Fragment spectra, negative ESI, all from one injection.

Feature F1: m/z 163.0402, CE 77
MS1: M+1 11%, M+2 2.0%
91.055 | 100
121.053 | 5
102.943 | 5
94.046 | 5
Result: Likely formula C9H8O3 ([M-H]-, ion C9H7O3-). Retention time: 1.7 min.
Chance of each structure for C9H8O3 [M-H]-: Phenylpyruvic acid, O=C(O)C(=O)Cc1ccccc1: 36%; other: 64%

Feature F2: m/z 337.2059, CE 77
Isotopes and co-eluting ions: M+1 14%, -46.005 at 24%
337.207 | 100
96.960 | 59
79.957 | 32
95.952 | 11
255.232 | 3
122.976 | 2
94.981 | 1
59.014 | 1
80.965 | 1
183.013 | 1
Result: Peaks explained: 255.232 C16H31O2-, 96.960 HO4S-. Composition C16H33O5S-; not identified further. Likely class: Organic sulfuric acids and derivatives. Retention time: 0.7 min.

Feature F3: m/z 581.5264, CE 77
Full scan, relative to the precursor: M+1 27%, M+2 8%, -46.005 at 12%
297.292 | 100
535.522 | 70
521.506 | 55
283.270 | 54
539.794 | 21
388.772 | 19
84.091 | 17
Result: Fragment formulas: 535.522 C34H67N2O2-, 521.506 C33H65N2O2-, 297.292 C18H37N2O-. Composition C35H69N2O4-; not identified further. Likely class: Fatty Acyls. Retention time: 0.7 min.

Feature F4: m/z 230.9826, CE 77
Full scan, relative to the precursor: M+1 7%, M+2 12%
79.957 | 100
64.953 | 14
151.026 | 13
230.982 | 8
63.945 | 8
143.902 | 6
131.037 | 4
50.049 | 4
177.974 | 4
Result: Main product ions: 151.026 C5H11OS2-, 64.953 HS2-. Likely formula C5H12O4S3 ([M-H]-, ion C5H11O4S3-). Likely class: Sulfenyl compounds. Retention time: 1.6 min.

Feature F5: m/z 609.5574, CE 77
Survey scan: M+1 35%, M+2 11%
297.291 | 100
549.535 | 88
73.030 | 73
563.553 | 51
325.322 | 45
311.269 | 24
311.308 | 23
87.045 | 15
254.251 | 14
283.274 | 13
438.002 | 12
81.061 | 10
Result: Fragment formulas: 549.535 C35H69N2O2-, 297.291 C18H37N2O-, 73.030 C3H5O2-. Composition C37H73N2O4-; not identified further. Retention time: 0.7 min.

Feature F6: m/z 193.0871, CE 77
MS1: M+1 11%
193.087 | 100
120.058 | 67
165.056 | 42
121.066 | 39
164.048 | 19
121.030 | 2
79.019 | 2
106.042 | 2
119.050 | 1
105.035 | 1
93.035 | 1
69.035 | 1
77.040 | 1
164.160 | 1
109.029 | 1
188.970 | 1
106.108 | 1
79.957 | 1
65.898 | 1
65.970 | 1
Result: Assigned ions: 165.056 C9H9O3-, 121.066 C8H9O-. Likely formula C11H14O3 ([M-H]-, ion C11H13O3-). Retention time: 0.8 min.

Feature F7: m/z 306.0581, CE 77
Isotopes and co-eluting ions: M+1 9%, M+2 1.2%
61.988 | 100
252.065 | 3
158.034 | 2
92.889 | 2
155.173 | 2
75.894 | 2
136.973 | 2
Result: Level 4: C9H12N3O9-. Retention time: 2.7 min.

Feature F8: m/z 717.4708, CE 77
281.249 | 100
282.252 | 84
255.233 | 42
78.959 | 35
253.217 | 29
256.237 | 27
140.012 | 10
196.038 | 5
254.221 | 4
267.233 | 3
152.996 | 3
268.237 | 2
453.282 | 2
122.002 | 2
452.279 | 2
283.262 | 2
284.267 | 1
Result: Fragment formulas: 281.249 C18H33O2-, 255.233 C16H31O2-, 78.959 O3P-. Composition C38H70O10P-; not identified further. Retention time: 1.6 min.

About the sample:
Source: Escherichia coli
Acquired on: Thermo Orbitrap Exploris 240
Preparation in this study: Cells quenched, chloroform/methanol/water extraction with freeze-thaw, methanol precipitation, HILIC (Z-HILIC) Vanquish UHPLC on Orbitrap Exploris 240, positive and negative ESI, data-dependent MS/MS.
Run details: material: bacterial cell pellet; time: 2 h; strain: clinical isolate; treatment: untreated growth control; sample source: E coli bacteria medium supernatant
Data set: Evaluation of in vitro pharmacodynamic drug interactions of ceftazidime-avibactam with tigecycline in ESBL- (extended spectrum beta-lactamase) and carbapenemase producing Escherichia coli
